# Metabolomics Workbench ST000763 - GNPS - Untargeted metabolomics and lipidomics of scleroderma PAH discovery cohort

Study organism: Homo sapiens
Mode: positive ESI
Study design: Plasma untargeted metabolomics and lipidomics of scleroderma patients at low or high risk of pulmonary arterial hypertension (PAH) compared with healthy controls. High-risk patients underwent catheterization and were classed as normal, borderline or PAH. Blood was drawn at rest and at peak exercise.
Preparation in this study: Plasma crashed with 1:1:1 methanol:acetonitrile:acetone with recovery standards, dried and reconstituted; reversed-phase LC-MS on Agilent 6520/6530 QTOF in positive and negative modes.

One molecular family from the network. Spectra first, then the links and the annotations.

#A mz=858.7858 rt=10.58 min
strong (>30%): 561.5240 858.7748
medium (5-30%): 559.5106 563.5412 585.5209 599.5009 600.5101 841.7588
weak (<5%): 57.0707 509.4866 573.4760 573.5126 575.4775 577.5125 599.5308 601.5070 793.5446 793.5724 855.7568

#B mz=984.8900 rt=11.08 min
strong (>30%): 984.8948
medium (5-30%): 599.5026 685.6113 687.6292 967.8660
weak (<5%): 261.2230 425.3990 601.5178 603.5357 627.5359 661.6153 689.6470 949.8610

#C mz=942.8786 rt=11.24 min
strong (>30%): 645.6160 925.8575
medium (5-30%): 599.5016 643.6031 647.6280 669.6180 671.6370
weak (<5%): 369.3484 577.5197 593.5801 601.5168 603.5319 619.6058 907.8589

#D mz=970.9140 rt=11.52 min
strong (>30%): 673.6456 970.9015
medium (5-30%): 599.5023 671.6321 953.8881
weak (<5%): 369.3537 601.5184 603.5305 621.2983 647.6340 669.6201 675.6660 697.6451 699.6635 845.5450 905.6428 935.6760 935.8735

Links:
B = D +O -H2 (13.9760)
B = C +C2H2O (42.0114)
C = A +C6H12 (84.0928)

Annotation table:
B: Level 3: TG 60:4 | C63H114O6 | [M+NH4]+.
D: Tentative composition C63H120NO5+. This ion alone may not settle the call.
C: Ion C61H116NO5+; neutral C61H112O5, RDBE 6; structure open.
A: Tentative composition C55H104NO5+.
